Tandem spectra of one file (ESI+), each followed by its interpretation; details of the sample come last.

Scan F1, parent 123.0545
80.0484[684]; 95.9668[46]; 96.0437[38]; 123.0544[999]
Ion C6H7N2O+, likely [M+H]+ of C6H6N2O; structure open. Estimated probability 0.93. Retention 0.9 min.
Peak formulas, by exact mass: m/z 80.0484 C5H6N+ loss of HNCO | m/z 96.0437 C5H6NO+ loss of HCN | m/z 123.0544 precursor
Structure candidates for C6H6N2O [M+H]+, most likely first: 0.48 Nicotinamide, NC(=O)c1cccnc1 | 0.16 Isonicotinamide, NC(=O)c1ccncc1 | 0.04 CC1=NNC(=O)C12C=C2 (in silico) | 0.32 something else

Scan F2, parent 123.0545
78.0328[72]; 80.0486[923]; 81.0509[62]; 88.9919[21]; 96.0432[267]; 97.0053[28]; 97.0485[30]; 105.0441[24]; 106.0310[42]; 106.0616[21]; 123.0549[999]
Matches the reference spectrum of Nicotinamide. Formula C6H6N2O, ion [M+H]+, structure N=C(O)c1cccnc1. Ambiguous: Isonicotinamide (NC(=O)c1ccncc1) fits too. Class: Organoheterocyclic compounds > Pyridines and derivatives. Retention 1.0 min.
Peak formulas, by exact mass: m/z 78.0328 C5H4N+ loss of CH3NO | m/z 80.0486 C5H6N+ loss of HNCO | m/z 96.0432 C5H6NO+ loss of HCN | m/z 123.0549 precursor

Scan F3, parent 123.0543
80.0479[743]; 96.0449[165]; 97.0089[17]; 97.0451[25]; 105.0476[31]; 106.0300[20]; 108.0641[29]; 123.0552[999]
Neutral formula C6H6N2O ([M+H]+); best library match Nicotinamide, SMILES N=C(O)c1cccnc1. Could also be Isonicotinamide (NC(=O)c1ccncc1). (Organoheterocyclic compounds / Pyridines and derivatives). Retention 1.1 min.
Peak formulas, by exact mass: m/z 80.0479 C5H6N+ loss of HNCO | m/z 96.0449 C5H6NO+ loss of HCN | m/z 123.0552 precursor

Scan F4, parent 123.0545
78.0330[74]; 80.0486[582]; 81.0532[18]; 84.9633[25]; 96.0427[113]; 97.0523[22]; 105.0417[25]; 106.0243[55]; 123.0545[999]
C6H6N2O, seen as [M+H]+; assigned to Nicotinamide, NC(=O)c1cccnc1. Class: Pyridines and derivatives. Estimated probability 0.90. Retention 1.1 min.
Peak formulas, by exact mass: m/z 78.0330 C5H4N+ loss of CH3NO | m/z 80.0486 C5H6N+ loss of HNCO | m/z 96.0427 C5H6NO+ loss of HCN | m/z 123.0545 precursor
Structure candidates for C6H6N2O [M+H]+, most likely first: 0.90 Nicotinamide, NC(=O)c1cccnc1 | 0.10 something else

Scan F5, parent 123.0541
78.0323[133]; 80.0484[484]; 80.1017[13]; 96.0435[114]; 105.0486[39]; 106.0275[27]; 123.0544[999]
C6H6N2O, seen as [M+H]+; assigned to Nicotinamide, NC(=O)c1cccnc1. Class: Pyridines and derivatives. Estimated probability 0.90. Retention 1.2 min.
Peak formulas, by exact mass: m/z 78.0323 C5H4N+ loss of CH3NO | m/z 80.0484 C5H6N+ loss of HNCO | m/z 96.0435 C5H6NO+ loss of HCN | m/z 106.0275 C6H4NO+ loss of NH3 | m/z 123.0544 precursor
Structure candidates for C6H6N2O [M+H]+, most likely first: 0.90 Nicotinamide, NC(=O)c1cccnc1 | 0.10 something else

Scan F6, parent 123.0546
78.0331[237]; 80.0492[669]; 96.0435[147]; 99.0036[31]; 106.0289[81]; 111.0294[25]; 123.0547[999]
C6H6N2O, seen as [M+H]+; assigned to Nicotinamide, NC(=O)c1cccnc1. Class: Pyridines and derivatives. Estimated probability 0.90. Retention 1.5 min.
Peak formulas, by exact mass: m/z 78.0331 C5H4N+ loss of CH3NO | m/z 80.0492 C5H6N+ loss of HNCO | m/z 96.0435 C5H6NO+ loss of HCN | m/z 106.0289 C6H4NO+ loss of NH3 | m/z 123.0547 precursor
Structure candidates for C6H6N2O [M+H]+, most likely first: 0.90 Nicotinamide, NC(=O)c1cccnc1 | 0.10 something else

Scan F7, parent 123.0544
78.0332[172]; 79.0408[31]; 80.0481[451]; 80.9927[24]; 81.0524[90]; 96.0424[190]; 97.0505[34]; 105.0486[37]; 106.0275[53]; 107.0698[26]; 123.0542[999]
C6H6N2O, seen as [M+H]+; assigned to Nicotinamide, NC(=O)c1cccnc1. Class: Pyridines and derivatives. Estimated probability 0.91. Retention 1.5 min.
Peak formulas, by exact mass: m/z 78.0332 C5H4N+ loss of CH3NO | m/z 80.0481 C5H6N+ loss of HNCO | m/z 106.0275 C6H4NO+ loss of NH3 | m/z 123.0542 precursor
Structure candidates for C6H6N2O [M+H]+, most likely first: 0.91 Nicotinamide, NC(=O)c1cccnc1 | 0.09 something else

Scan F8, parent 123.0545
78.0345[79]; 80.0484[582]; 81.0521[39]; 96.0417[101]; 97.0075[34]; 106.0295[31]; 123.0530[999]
C6H6N2O, seen as [M+H]+; assigned to Nicotinamide, NC(=O)c1cccnc1. Class: Pyridines and derivatives. Estimated probability 0.90. Retention 1.6 min.
Peak formulas, by exact mass: m/z 78.0345 C5H4N+ loss of CH3NO | m/z 80.0484 C5H6N+ loss of HNCO | m/z 123.0530 precursor
Structure candidates for C6H6N2O [M+H]+, most likely first: 0.90 Nicotinamide, NC(=O)c1cccnc1 | 0.10 something else

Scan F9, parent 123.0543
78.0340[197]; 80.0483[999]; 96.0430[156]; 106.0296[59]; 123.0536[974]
C6H6N2O, seen as [M+H]+; assigned to Nicotinamide, NC(=O)c1cccnc1. Class: Pyridines and derivatives. Estimated probability 0.90. Retention 1.7 min.
Peak formulas, by exact mass: m/z 78.0340 C5H4N+ loss of CH3NO | m/z 80.0483 C5H6N+ loss of HNCO | m/z 96.0430 C5H6NO+ loss of HCN | m/z 123.0536 precursor
Structure candidates for C6H6N2O [M+H]+, most likely first: 0.90 Nicotinamide, NC(=O)c1cccnc1 | 0.10 something else

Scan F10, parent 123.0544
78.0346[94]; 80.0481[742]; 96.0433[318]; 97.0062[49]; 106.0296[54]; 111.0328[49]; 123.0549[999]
C6H6N2O, seen as [M+H]+; assigned to Nicotinamide, NC(=O)c1cccnc1. Class: Pyridines and derivatives. Estimated probability 0.90. Retention 1.8 min.
Peak formulas, by exact mass: m/z 80.0481 C5H6N+ loss of HNCO | m/z 96.0433 C5H6NO+ loss of HCN | m/z 123.0549 precursor
Structure candidates for C6H6N2O [M+H]+, most likely first: 0.90 Nicotinamide, NC(=O)c1cccnc1 | 0.10 something else

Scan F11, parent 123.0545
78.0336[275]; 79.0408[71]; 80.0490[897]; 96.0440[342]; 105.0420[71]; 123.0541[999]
C6H6N2O, seen as [M+H]+; assigned to Nicotinamide, NC(=O)c1cccnc1. Class: Pyridines and derivatives. Estimated probability 0.90. Retention 1.8 min.
Peak formulas, by exact mass: m/z 78.0336 C5H4N+ loss of CH3NO | m/z 80.0490 C5H6N+ loss of HNCO | m/z 96.0440 C5H6NO+ loss of HCN | m/z 123.0541 precursor
Structure candidates for C6H6N2O [M+H]+, most likely first: 0.90 Nicotinamide, NC(=O)c1cccnc1 | 0.10 something else

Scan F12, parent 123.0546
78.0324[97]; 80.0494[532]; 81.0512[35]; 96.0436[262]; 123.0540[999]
C6H6N2O, seen as [M+H]+; assigned to Nicotinamide, NC(=O)c1cccnc1. Class: Pyridines and derivatives. Estimated probability 0.90. Retention 1.8 min.
Peak formulas, by exact mass: m/z 78.0324 C5H4N+ loss of CH3NO | m/z 80.0494 C5H6N+ loss of HNCO | m/z 96.0436 C5H6NO+ loss of HCN | m/z 123.0540 precursor
Structure candidates for C6H6N2O [M+H]+, most likely first: 0.90 Nicotinamide, NC(=O)c1cccnc1 | 0.10 something else

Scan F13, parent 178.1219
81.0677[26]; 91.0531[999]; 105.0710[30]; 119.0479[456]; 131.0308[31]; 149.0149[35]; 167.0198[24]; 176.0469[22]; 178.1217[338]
The ion is C11H16NO+. Estimated probability 0.99. Retention 2.2 min.
Peak formulas, by exact mass: m/z 91.0531 C7H7+ loss of C4H9NO | m/z 119.0479 C8H7O+ loss of C3H9N | m/z 178.1217 precursor
Structure candidates for C11H16NO [M]+, most likely first: 0.38 (2-formylphenyl)methyl-trimethylazanium, C[N+](C)(C)Cc1ccccc1C=O | 0.25 (4-formylphenyl)methyl-trimethylazanium, C[N+](C)(C)Cc1ccc(C=O)cc1 | 0.05 trimethyl-(2-oxo-1-phenylethyl)azanium, C[N+](C)(C)C(C=O)c1ccccc1 | 0.05 trimethyl(phenacyl)azanium, C[N+](C)(C)CC(=O)c1ccccc1 | 0.27 something else

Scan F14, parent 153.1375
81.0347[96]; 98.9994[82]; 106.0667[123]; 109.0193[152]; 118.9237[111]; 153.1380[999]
Not annotated. Retention 2.2 min.

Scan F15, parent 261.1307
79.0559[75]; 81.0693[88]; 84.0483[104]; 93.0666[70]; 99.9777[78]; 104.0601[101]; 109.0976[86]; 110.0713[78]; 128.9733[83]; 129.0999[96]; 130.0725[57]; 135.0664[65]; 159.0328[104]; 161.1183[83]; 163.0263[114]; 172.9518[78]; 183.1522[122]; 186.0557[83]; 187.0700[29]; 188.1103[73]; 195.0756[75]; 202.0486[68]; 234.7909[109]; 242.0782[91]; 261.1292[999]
Unknown. Retention 2.2 min.

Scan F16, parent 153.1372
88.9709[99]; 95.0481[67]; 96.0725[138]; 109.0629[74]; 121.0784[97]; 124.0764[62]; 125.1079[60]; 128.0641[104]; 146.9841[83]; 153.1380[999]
Not annotated. Retention 2.2 min.

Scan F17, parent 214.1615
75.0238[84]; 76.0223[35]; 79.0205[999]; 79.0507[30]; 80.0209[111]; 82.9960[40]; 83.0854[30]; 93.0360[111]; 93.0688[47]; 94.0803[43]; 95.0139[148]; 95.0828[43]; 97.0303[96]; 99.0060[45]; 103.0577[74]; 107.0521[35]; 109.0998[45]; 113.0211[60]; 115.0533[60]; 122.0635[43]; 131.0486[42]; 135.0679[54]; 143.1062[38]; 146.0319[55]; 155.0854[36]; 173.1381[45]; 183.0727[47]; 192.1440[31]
No annotation. Retention 2.5 min.

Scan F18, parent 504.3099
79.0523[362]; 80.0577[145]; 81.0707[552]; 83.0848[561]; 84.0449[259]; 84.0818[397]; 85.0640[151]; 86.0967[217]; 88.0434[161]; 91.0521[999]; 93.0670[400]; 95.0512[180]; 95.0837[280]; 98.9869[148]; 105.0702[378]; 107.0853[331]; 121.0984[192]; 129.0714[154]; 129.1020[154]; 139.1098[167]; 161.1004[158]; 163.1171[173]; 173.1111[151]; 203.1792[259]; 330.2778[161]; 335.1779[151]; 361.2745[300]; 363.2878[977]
LPE 20:3, C25H46NO7P, [M+H]+; lysophosphatidylethanolamine by its class-specific fragments. Double-bond position and branching are not determined. Retention 2.5 min.
Peak formulas, by exact mass: m/z 83.0848 C6H11+ | m/z 84.0449 C4H6NO+ | m/z 85.0640 C5H9O+ | m/z 95.0837 C7H11+ | m/z 105.0702 C8H9+ | m/z 107.0853 C8H11+ | m/z 139.1098 C9H15O+ | m/z 203.1792 C15H23+ | m/z 330.2778 C22H36NO+ | m/z 363.2878 C23H39O3+

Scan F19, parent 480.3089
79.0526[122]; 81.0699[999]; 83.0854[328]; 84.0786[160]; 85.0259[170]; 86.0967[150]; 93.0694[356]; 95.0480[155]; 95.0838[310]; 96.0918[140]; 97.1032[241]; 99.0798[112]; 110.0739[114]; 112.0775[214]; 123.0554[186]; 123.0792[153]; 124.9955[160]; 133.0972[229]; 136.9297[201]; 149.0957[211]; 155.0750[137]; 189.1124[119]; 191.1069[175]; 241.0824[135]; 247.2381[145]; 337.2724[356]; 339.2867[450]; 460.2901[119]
Fragments are those of a lysophosphatidylethanolamine. Mass fits LPE 18:1, C23H46NO7P, as [M+H]+. Retention 2.5 min.
Peak formulas, by exact mass: m/z 79.0526 C6H7+ | m/z 81.0699 C6H9+ | m/z 83.0854 C6H11+ | m/z 93.0694 C7H9+ | m/z 95.0480 C6H7O+ | m/z 95.0838 C7H11+ | m/z 99.0798 C6H11O+ | m/z 123.0792 C8H11O+ | m/z 149.0957 C10H13O+ | m/z 189.1124 C12H15NO+• | m/z 337.2724 C21H37O3+ | m/z 339.2867 C21H39O3+

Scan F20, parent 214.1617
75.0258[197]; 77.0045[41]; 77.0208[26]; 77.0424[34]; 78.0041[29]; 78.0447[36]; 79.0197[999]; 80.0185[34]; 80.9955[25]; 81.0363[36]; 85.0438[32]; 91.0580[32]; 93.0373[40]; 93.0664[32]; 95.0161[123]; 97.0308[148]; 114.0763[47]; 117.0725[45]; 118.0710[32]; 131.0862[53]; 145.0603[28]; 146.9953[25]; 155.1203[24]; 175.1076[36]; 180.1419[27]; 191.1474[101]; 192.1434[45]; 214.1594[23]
No annotation. Retention 2.6 min.

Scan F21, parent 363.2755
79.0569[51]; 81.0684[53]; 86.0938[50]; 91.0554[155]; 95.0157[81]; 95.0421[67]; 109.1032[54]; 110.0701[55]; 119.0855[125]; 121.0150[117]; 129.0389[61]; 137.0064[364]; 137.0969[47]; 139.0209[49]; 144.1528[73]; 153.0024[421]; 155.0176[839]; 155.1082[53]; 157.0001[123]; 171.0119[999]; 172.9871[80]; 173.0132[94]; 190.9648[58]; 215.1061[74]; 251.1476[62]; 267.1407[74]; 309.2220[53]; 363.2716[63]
No annotation. Retention 2.6 min.

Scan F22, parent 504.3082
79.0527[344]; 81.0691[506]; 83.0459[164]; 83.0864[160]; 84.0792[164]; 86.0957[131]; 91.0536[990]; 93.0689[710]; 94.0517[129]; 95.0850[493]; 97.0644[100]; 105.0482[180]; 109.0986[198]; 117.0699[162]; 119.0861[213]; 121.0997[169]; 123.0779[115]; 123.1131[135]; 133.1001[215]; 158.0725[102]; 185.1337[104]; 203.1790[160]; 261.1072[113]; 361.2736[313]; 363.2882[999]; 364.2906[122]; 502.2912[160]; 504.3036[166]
Lipid: LPE 20:3 (C25H46NO7P, [M+H]+). Retention 2.6 min.
Peak formulas, by exact mass: m/z 79.0527 C6H7+ | m/z 81.0691 C6H9+ | m/z 84.0792 C5H10N+ | m/z 91.0536 C7H7+ | m/z 93.0689 C7H9+ | m/z 95.0850 C7H11+ | m/z 97.0644 C6H9O+ | m/z 117.0699 C9H9+ | m/z 121.0997 C9H13+ | m/z 133.1001 C10H13+ | m/z 203.1790 C15H23+ | m/z 261.1072 C8H22O7P+ | m/z 361.2736 C23H37O3+ | m/z 363.2882 C23H39O3+ | m/z 504.3036 precursor

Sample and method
Source: Mus musculus
MS platform: maXis
Preparation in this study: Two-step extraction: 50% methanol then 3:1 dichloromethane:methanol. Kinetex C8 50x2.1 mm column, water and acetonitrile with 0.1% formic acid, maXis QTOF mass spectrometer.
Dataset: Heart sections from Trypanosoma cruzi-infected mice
